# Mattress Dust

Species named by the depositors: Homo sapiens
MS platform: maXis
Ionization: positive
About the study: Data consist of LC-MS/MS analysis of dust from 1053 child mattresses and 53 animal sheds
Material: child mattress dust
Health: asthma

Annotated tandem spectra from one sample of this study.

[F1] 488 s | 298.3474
156.1691 (1) 158.1895 (13) [C10H24N+] 184.2044 (2) [C12H26N+] 186.2205 (20) [C12H28N+] 187.2222 (2) 298.3472 (100) [precursor]
Annotation: Ion formula C20H44N+; adduct and structure open. Class: Organonitrogen compounds.

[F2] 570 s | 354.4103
186.2215 (14) [C12H28N+] 187.2242 (3) 212.2386 (2) [C14H30N+] 214.2518 (14) [C14H32N+] 230.1398 (3) 354.4095 (100) [precursor]
Annotation: Ion formula C24H52N+; adduct and structure open. Class: Organonitrogen compounds.

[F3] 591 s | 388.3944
91.0540 (12) [C7H7+] 92.0560 (3) 296.3314 (65) [C20H42N+ (C7H8 lost)] 297.3344 (14) 298.3340 (1) 388.3939 (100) [precursor]
Annotation: N-Benzyldimethylstearyl ammonium, CCCCCCCCCCCCCCCCCC[N+](C)(C)Cc1ccccc1 or a close isomer (C27H50N, [M]+). Class: Benzene and substituted derivatives.
Ranked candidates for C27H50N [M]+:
- N-Benzyldimethylstearyl ammonium, CCCCCCCCCCCCCCCCCC[N+](C)(C)Cc1ccccc1, p=94%
- not listed, p=6%

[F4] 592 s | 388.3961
91.0543 (12) [C7H7+] 92.0579 (2) 296.3320 (76) [C20H42N+ (C7H8 lost)] 297.3344 (15) 388.3951 (100) [precursor]
Annotation: N-Benzyldimethylstearyl ammonium, CCCCCCCCCCCCCCCCCC[N+](C)(C)Cc1ccccc1 or a close isomer (C27H50N, [M]+). Class: Benzene and substituted derivatives.
Ranked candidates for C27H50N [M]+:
- N-Benzyldimethylstearyl ammonium, CCCCCCCCCCCCCCCCCC[N+](C)(C)Cc1ccccc1, p=94%
- not listed, p=6%

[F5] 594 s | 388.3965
91.0540 (9) [C7H7+] 296.3319 (63) [C20H42N+ (C7H8 lost)] 297.3343 (13) 298.3387 (2) 388.3955 (100) [precursor]
Annotation: N-Benzyldimethylstearyl ammonium, CCCCCCCCCCCCCCCCCC[N+](C)(C)Cc1ccccc1 or a close isomer (C27H50N, [M]+). Class: Benzene and substituted derivatives.
Ranked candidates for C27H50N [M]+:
- N-Benzyldimethylstearyl ammonium, CCCCCCCCCCCCCCCCCC[N+](C)(C)Cc1ccccc1, p=94%
- not listed, p=6%

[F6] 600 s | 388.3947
91.0536 (10) [C7H7+] 92.0551 (3) 296.3316 (92) [C20H42N+ (C7H8 lost)] 297.3349 (30) 324.3596 (4) [C22H46N+ (C5H4 lost)] 338.3816 (14) [C23H48N+ (C4H2 lost)] 339.3820 (7) 350.3768 (5) [C24H48N+ (C3H2 lost)] 368.3884 (28) 369.3915 (11) 388.3943 (100) [precursor]
Annotation: N-Benzyldimethylstearyl ammonium, CCCCCCCCCCCCCCCCCC[N+](C)(C)Cc1ccccc1 or a close isomer (C27H50N, [M]+). Class: Benzene and substituted derivatives.
Ranked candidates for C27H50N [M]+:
- N-Benzyldimethylstearyl ammonium, CCCCCCCCCCCCCCCCCC[N+](C)(C)Cc1ccccc1, p=99%
- not listed, p=1%
